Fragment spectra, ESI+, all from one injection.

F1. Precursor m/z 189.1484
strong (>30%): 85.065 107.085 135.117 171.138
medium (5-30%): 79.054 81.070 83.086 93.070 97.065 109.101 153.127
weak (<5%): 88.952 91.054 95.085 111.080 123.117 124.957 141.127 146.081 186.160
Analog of gamma-Decalactone (CCCCCCC1CCC(=O)O1); mass difference +18.0106, +H2O. That gives C10H21O3+. The link is tentative. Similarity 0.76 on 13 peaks. Retention time: 118 s.
Annotated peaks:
m/z 79.054 C6H7+
m/z 81.070 C6H9+
m/z 83.086 C6H11+
m/z 85.065 C5H9O+
m/z 91.054 C7H7+ (loss of C3H14O3)
m/z 93.070 C7H9+ (loss of C3H12O3)
m/z 95.085 C7H11+ (loss of C3H10O3)
m/z 97.065 C6H9O+ (loss of C4H12O2)
m/z 107.085 C8H11+ (loss of C2H10O3)
m/z 109.101 C8H13+ (loss of C2H8O3)
m/z 111.080 C7H11O+ (loss of C3H10O2)
m/z 135.117 C10H15+ (loss of 3 H2O)
m/z 153.127 C10H17O+ (loss of 2 H2O)
m/z 171.138 C10H19O2+ (loss of H2O)

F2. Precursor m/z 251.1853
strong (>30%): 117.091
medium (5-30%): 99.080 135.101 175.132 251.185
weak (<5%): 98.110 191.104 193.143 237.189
Composition C12H27O5+; not identified further. Estimated probability 1.00. Retention time: 139 s.
Annotated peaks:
m/z 99.080 C6H11O+
m/z 117.091 C6H13O2+
m/z 135.101 C6H15O3+
m/z 175.132 C9H19O3+ (loss of C3H8O2)
m/z 251.185 C12H27O5+ precursor

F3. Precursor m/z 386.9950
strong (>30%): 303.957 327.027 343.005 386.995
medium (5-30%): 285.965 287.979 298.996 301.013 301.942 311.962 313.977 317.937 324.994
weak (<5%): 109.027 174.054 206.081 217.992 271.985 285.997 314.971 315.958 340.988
Best formula C13H10N2O8S2 as [M+H]+; not identified further. Retention time: 217 s.
Annotated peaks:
m/z 287.979 C9H6NO8S+ (loss of C4H5NS)
m/z 298.996 C10H7N2O7S+ (loss of C3H4OS)
m/z 301.013 C10H9N2O7S+ (loss of C3H2OS)
m/z 303.957 C9H6NO7S2+ (loss of C4H5NO)
m/z 311.962 C11H6NO6S2+ (loss of C2H5NO2)
m/z 313.977 C11H8NO6S2+ (loss of C2H3NO2)
m/z 324.994 C12H9N2O5S2+ (loss of CH2O3)
m/z 327.027 C12H11N2O7S+ (loss of COS)
m/z 343.005 C12H11N2O6S2+ (loss of CO2)
m/z 386.995 C13H11N2O8S2+ precursor

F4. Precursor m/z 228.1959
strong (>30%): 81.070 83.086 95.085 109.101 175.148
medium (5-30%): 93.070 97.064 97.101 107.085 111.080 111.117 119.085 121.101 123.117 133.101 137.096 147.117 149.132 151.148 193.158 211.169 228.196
Composition C13H26NO2+; not identified further. Class: Fatty Acyls. Estimated probability 1.00. Retention time: 237 s.
Annotated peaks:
m/z 81.070 C6H9+
m/z 83.086 C6H11+
m/z 93.070 C7H9+
m/z 95.085 C7H11+
m/z 97.064 C6H9O+
m/z 97.101 C7H13+
m/z 107.085 C8H11+
m/z 109.101 C8H13+
m/z 111.080 C7H11O+
m/z 111.117 C8H15+
m/z 119.085 C9H11+
m/z 121.101 C9H13+
m/z 123.117 C9H15+
m/z 133.101 C10H13+ (loss of C3H13NO2)
m/z 147.117 C11H15+ (loss of C2H11NO2)
m/z 149.132 C11H17+ (loss of C2H9NO2)
m/z 151.148 C11H19+ (loss of C2H7NO2)
m/z 175.148 C13H19+ (loss of 2 H2O + NH3)
m/z 193.158 C13H21O+ (loss of H2O + NH3)
m/z 211.169 C13H23O2+ (loss of NH3)
m/z 228.196 C13H26NO2+ precursor

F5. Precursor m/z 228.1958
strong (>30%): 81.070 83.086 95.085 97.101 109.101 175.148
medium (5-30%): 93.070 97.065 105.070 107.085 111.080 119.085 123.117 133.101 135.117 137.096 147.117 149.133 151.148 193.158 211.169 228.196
Composition C13H26NO2+; not identified further. Class: Fatty Acyls. Estimated probability 1.00. Retention time: 248 s.
Annotated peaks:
m/z 81.070 C6H9+
m/z 83.086 C6H11+
m/z 93.070 C7H9+
m/z 95.085 C7H11+
m/z 97.065 C6H9O+
m/z 97.101 C7H13+
m/z 105.070 C8H9+
m/z 107.085 C8H11+
m/z 109.101 C8H13+
m/z 111.080 C7H11O+
m/z 119.085 C9H11+
m/z 123.117 C9H15+
m/z 133.101 C10H13+ (loss of C3H13NO2)
m/z 135.117 C10H15+ (loss of C3H11NO2)
m/z 147.117 C11H15+ (loss of C2H11NO2)
m/z 149.133 C11H17+ (loss of C2H9NO2)
m/z 151.148 C11H19+ (loss of C2H7NO2)
m/z 175.148 C13H19+ (loss of 2 H2O + NH3)
m/z 193.158 C13H21O+ (loss of H2O + NH3)
m/z 211.169 C13H23O2+ (loss of NH3)
m/z 228.196 C13H26NO2+ precursor

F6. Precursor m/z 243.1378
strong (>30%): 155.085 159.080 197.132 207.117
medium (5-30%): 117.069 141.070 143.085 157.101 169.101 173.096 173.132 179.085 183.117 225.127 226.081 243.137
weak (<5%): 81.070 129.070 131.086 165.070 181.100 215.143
Composition C16H19O2+; not identified further. Estimated probability 1.00. Retention time: 262 s.
Annotated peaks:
m/z 117.069 C9H9+
m/z 141.070 C11H9+
m/z 143.085 C11H11+
m/z 155.085 C12H11+ (loss of C4H8O2)
m/z 157.101 C12H13+ (loss of C4H6O2)
m/z 159.080 C11H11O+ (loss of C5H8O)
m/z 169.101 C13H13+ (loss of C3H6O2)
m/z 173.096 C12H13O+ (loss of C4H6O)
m/z 173.132 C13H17+ (loss of C3H2O2)
m/z 179.085 C14H11+ (loss of C2H8O2)
m/z 183.117 C14H15+ (loss of C2H4O2)
m/z 197.132 C15H17+ (loss of CH2O2)
m/z 207.117 C16H15+ (loss of 2 H2O)
m/z 225.127 C16H17O+ (loss of H2O)
m/z 243.137 C16H19O2+ precursor
Candidates, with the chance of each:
6-[2-[(E)-3-hydroxybut-1-enyl]phenyl]hex-5-enoic acid, CC(O)C=Cc1ccccc1C=CCCCC(=O)O as [M+H-H2O]+ (0.38)
O=C1CCC2(O1)C1CCC2Cc2ccccc2C1 as [M+H]+ (0.04)
O=C(O)CCC1(O)C2CCC1Cc1ccccc1C2 as [M+H-H2O]+ (0.03)
not listed (0.55)

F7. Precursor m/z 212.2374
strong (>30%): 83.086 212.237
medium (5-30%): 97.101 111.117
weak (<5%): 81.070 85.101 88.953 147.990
Composition C14H30N+; not identified further. Estimated probability 1.00. Retention time: 279 s.
Annotated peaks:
m/z 83.086 C6H11+
m/z 85.101 C6H13+
m/z 97.101 C7H13+
m/z 111.117 C8H15+
m/z 212.237 C14H30N+ precursor

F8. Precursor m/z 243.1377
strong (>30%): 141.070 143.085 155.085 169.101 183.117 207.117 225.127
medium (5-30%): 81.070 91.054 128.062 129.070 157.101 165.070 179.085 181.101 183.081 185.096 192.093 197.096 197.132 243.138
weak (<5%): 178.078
Composition C16H19O2+; not identified further. Estimated probability 1.00. Retention time: 284 s.
Annotated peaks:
m/z 81.070 C6H9+
m/z 91.054 C7H7+
m/z 129.070 C10H9+
m/z 141.070 C11H9+
m/z 143.085 C11H11+
m/z 155.085 C12H11+ (loss of C4H8O2)
m/z 157.101 C12H13+ (loss of C4H6O2)
m/z 165.070 C13H9+ (loss of C3H10O2)
m/z 169.101 C13H13+ (loss of C3H6O2)
m/z 179.085 C14H11+ (loss of C2H8O2)
m/z 181.101 C14H13+ (loss of C2H6O2)
m/z 183.081 C13H11O+ (loss of C3H8O)
m/z 183.117 C14H15+ (loss of C2H4O2)
m/z 185.096 C13H13O+ (loss of C3H6O)
m/z 197.096 C14H13O+ (loss of C2H6O)
m/z 197.132 C15H17+ (loss of CH2O2)
m/z 207.117 C16H15+ (loss of 2 H2O)
m/z 225.127 C16H17O+ (loss of H2O)
m/z 243.138 C16H19O2+ precursor
Candidates, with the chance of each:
6-[2-[(E)-3-hydroxybut-1-enyl]phenyl]hex-5-enoic acid, CC(O)C=Cc1ccccc1C=CCCCC(=O)O as [M+H-H2O]+ (0.38)
O=C1CCC2(O1)C1CCC2Cc2ccccc2C1 as [M+H]+ (0.04)
O=C(O)CCC1(O)C2CCC1Cc1ccccc1C2 as [M+H-H2O]+ (0.03)
not listed (0.55)

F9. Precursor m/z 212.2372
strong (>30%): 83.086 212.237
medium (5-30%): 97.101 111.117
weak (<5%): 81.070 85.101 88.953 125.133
Composition C14H30N+; not identified further. Estimated probability 1.00. Retention time: 285 s.
Annotated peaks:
m/z 83.086 C6H11+
m/z 85.101 C6H13+
m/z 97.101 C7H13+
m/z 111.117 C8H15+
m/z 212.237 C14H30N+ precursor

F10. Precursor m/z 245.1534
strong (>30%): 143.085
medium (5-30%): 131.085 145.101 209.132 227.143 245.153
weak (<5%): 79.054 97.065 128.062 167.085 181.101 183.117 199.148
Composition C16H21O2+; not identified further. Estimated probability 1.00. Retention time: 288 s.
Annotated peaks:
m/z 131.085 C10H11+
m/z 143.085 C11H11+
m/z 145.101 C11H13+
m/z 209.132 C16H17+ (loss of 2 H2O)
m/z 227.143 C16H19O+ (loss of H2O)
m/z 245.153 C16H21O2+ precursor

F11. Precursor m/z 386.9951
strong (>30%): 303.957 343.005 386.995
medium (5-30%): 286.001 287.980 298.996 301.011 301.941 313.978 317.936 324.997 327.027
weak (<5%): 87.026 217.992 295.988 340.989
C13H11N2O8S2+ fits the precursor and fragments; [M+H]+ of C13H10N2O8S2. Structure not assigned. Retention time: 289 s.
Annotated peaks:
m/z 286.001 C10H8NO7S+
m/z 287.980 C9H6NO8S+ (loss of C4H5NS)
m/z 298.996 C10H7N2O7S+ (loss of C3H4OS)
m/z 301.011 C10H9N2O7S+ (loss of C3H2OS)
m/z 303.957 C9H6NO7S2+ (loss of C4H5NO)
m/z 313.978 C11H8NO6S2+ (loss of C2H3NO2)
m/z 327.027 C12H11N2O7S+ (loss of COS)
m/z 340.989 C12H9N2O6S2+ (loss of CH2O2)
m/z 343.005 C12H11N2O6S2+ (loss of CO2)
m/z 386.995 C13H11N2O8S2+ precursor

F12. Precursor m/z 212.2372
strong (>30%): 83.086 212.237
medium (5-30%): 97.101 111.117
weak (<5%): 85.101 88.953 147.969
Composition C14H30N+; not identified further. Estimated probability 1.00. Retention time: 290 s.
Annotated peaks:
m/z 83.086 C6H11+
m/z 85.101 C6H13+
m/z 97.101 C7H13+
m/z 111.117 C8H15+
m/z 212.237 C14H30N+ precursor

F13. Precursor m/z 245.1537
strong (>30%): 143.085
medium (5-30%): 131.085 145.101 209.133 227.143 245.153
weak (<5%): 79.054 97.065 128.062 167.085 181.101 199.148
Composition C16H21O2+; not identified further. Estimated probability 1.00. Retention time: 293 s.
Annotated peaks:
m/z 131.085 C10H11+
m/z 143.085 C11H11+
m/z 145.101 C11H13+
m/z 209.133 C16H17+ (loss of 2 H2O)
m/z 227.143 C16H19O+ (loss of H2O)
m/z 245.153 C16H21O2+ precursor

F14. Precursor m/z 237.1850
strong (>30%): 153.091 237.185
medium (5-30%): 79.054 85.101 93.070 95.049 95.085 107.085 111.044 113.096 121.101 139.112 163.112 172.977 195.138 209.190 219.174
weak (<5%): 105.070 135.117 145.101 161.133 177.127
Composition C15H25O2+; not identified further. Estimated probability 1.00. Retention time: 297 s.
Annotated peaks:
m/z 79.054 C6H7+
m/z 85.101 C6H13+
m/z 93.070 C7H9+
m/z 95.049 C6H7O+
m/z 95.085 C7H11+
m/z 105.070 C8H9+
m/z 107.085 C8H11+
m/z 111.044 C6H7O2+
m/z 113.096 C7H13O+
m/z 121.101 C9H13+
m/z 135.117 C10H15+
m/z 139.112 C9H15O+ (loss of C6H10O)
m/z 153.091 C9H13O2+ (loss of C6H12)
m/z 161.133 C12H17+ (loss of C3H8O2)
m/z 163.112 C11H15O+ (loss of C4H10O)
m/z 177.127 C12H17O+ (loss of C3H8O)
m/z 195.138 C12H19O2+ (loss of C3H6)
m/z 209.190 C14H25O+ (loss of CO)
m/z 219.174 C15H23O+ (loss of H2O)
m/z 237.185 C15H25O2+ precursor

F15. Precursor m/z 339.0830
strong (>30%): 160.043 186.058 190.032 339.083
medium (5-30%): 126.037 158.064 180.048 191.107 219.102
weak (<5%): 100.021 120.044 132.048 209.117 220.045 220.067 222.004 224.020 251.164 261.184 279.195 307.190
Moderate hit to Pyochelin Methyl Ester, N1(C)C(C(=O)OC)CSC1C1CSC(c2ccccc2O)=N1; C15H18N2O3S2 as [M+H]+. The formula is firmer than the structure. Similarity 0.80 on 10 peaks. Retention time: 300 s.
Annotated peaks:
m/z 100.021 C4H6NS+
m/z 120.044 C7H6NO+
m/z 126.037 C6H8NS+
m/z 132.048 C5H10NOS+
m/z 158.064 C7H12NOS+
m/z 160.043 C6H10NO2S+
m/z 180.048 C9H10NOS+
m/z 186.058 C8H12NO2S+
m/z 190.032 C10H8NOS+
m/z 222.004 C10H8NOS2+
m/z 339.083 C15H19N2O3S2+ precursor

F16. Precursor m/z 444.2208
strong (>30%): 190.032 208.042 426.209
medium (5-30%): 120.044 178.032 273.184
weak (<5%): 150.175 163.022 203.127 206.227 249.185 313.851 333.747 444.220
Likely formula C25H33NO4S ([M+H]+, ion C25H34NO4S+). Estimated probability 0.97. Retention time: 301 s.
Annotated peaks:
m/z 120.044 C7H6NO+
m/z 178.032 C9H8NOS+
m/z 190.032 C10H8NOS+
m/z 208.042 C10H10NO2S+
m/z 273.184 C18H25O2+
m/z 426.209 C25H32NO3S+ (loss of H2O)
m/z 444.220 C25H34NO4S+ precursor

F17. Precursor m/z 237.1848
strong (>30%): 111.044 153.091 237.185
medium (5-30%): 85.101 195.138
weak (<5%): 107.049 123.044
2-n-hexyl-5-n-propylresorcinol, C15H24O2, [M+H]+, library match (level 2). SMILES CCCCCCc1c(O)cc(CCC)cc1O. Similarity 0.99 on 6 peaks. Retention time: 302 s.
Annotated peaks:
m/z 85.101 C6H13+
m/z 107.049 C7H7O+
m/z 111.044 C6H7O2+
m/z 123.044 C7H7O2+
m/z 153.091 C9H13O2+ (loss of C6H12)
m/z 195.138 C12H19O2+ (loss of C3H6)
m/z 237.185 C15H25O2+ precursor

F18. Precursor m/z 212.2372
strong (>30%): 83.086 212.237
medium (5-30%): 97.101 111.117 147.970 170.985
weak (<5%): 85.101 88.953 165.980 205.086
Composition C14H30N+; not identified further. Estimated probability 1.00. Retention time: 305 s.
Annotated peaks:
m/z 83.086 C6H11+
m/z 97.101 C7H13+
m/z 111.117 C8H15+
m/z 212.237 C14H30N+ precursor

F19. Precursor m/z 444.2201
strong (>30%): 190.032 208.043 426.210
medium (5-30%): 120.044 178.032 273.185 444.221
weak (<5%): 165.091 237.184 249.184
Likely formula C25H33NO4S ([M+H]+, ion C25H34NO4S+). Estimated probability 0.97. Retention time: 306 s.
Annotated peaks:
m/z 120.044 C7H6NO+
m/z 178.032 C9H8NOS+
m/z 190.032 C10H8NOS+
m/z 208.043 C10H10NO2S+
m/z 273.185 C18H25O2+
m/z 426.210 C25H32NO3S+ (loss of H2O)
m/z 444.221 C25H34NO4S+ precursor

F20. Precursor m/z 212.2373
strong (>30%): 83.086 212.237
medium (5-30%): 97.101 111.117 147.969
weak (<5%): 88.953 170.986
Composition C14H30N+; not identified further. Estimated probability 1.00. Retention time: 311 s.
Annotated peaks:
m/z 83.086 C6H11+
m/z 97.101 C7H13+
m/z 111.117 C8H15+
m/z 212.237 C14H30N+ precursor

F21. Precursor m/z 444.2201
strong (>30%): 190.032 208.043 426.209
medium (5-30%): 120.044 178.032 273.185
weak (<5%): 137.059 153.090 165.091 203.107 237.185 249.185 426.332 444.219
Likely formula C25H33NO4S ([M+H]+, ion C25H34NO4S+). Estimated probability 0.97. Retention time: 311 s.
Annotated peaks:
m/z 120.044 C7H6NO+
m/z 178.032 C9H8NOS+
m/z 190.032 C10H8NOS+
m/z 208.043 C10H10NO2S+
m/z 273.185 C18H25O2+
m/z 426.209 C25H32NO3S+ (loss of H2O)
m/z 444.219 C25H34NO4S+ precursor

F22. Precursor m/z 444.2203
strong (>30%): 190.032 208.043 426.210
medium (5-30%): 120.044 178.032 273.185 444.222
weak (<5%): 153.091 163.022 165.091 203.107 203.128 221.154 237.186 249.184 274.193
Likely formula C25H33NO4S ([M+H]+, ion C25H34NO4S+). Estimated probability 0.97. Retention time: 317 s.
Annotated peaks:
m/z 120.044 C7H6NO+
m/z 178.032 C9H8NOS+
m/z 190.032 C10H8NOS+
m/z 203.128 C10H19O4+
m/z 208.043 C10H10NO2S+
m/z 273.185 C18H25O2+
m/z 426.210 C25H32NO3S+ (loss of H2O)
m/z 444.222 C25H34NO4S+ precursor

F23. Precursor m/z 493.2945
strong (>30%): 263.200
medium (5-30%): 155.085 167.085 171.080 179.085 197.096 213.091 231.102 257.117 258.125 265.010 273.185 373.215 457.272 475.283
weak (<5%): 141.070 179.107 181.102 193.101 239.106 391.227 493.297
Best ion formula, uncertain: C31H41O5+. Estimated probability 0.77. Retention time: 318 s.
Annotated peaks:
m/z 141.070 C11H9+
m/z 155.085 C12H11+
m/z 167.085 C13H11+
m/z 171.080 C12H11O+
m/z 179.085 C14H11+
m/z 179.107 C11H15O2+
m/z 197.096 C14H13O+
m/z 213.091 C14H13O2+
m/z 231.102 C14H15O3+
m/z 239.106 C16H15O2+
m/z 257.117 C16H17O3+
m/z 258.125 C16H18O3+•
m/z 263.200 C17H27O2+
m/z 273.185 C18H25O2+
m/z 373.215 C26H29O2+
m/z 391.227 C26H31O3+
m/z 457.272 C31H37O3+ (loss of 2 H2O)
m/z 475.283 C31H39O4+ (loss of H2O)
m/z 493.297 C31H41O5+ precursor

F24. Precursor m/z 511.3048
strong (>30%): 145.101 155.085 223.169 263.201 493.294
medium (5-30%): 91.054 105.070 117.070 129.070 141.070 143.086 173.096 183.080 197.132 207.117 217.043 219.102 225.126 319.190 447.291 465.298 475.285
Best ion formula, uncertain: C31H43O6+. Estimated probability 0.86. Retention time: 318 s.
Annotated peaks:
m/z 91.054 C7H7+
m/z 105.070 C8H9+
m/z 117.070 C9H9+
m/z 129.070 C10H9+
m/z 141.070 C11H9+
m/z 143.086 C11H11+
m/z 145.101 C11H13+
m/z 155.085 C12H11+
m/z 173.096 C12H13O+
m/z 183.080 C13H11O+
m/z 197.132 C15H17+
m/z 207.117 C16H15+
m/z 219.102 C13H15O3+
m/z 223.169 C14H23O2+
m/z 263.201 C17H27O2+
m/z 319.190 C19H27O4+
m/z 447.291 C30H39O3+ (loss of CH2O2 + H2O)
m/z 465.298 C30H41O4+ (loss of CH2O2)
m/z 475.285 C31H39O4+ (loss of 2 H2O)
m/z 493.294 C31H41O5+ (loss of H2O)

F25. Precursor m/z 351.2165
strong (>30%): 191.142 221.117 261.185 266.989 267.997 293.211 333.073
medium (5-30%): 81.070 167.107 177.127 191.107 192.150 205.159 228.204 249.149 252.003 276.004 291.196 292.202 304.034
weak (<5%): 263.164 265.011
Composition C20H31O5+; not identified further. Estimated probability 0.98. Retention time: 320 s.
Annotated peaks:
m/z 81.070 C6H9+
m/z 167.107 C10H15O2+
m/z 177.127 C12H17O+
m/z 191.107 C12H15O2+
m/z 191.142 C13H19O+
m/z 205.159 C14H21O+
m/z 221.117 C13H17O3+
m/z 249.149 C15H21O3+
m/z 261.185 C17H25O2+ (loss of C3H6O3)
m/z 263.164 C16H23O3+ (loss of C4H8O2)
m/z 291.196 C18H27O3+ (loss of C2H4O2)
m/z 292.202 C18H28O3+•
m/z 293.211 C18H29O3+ (loss of C2H2O2)

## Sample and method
Source: Pseudomonas
Mass spectrometer: Q Exactive
Run details: fraction: 20
Title: Fractions Pseudomonas
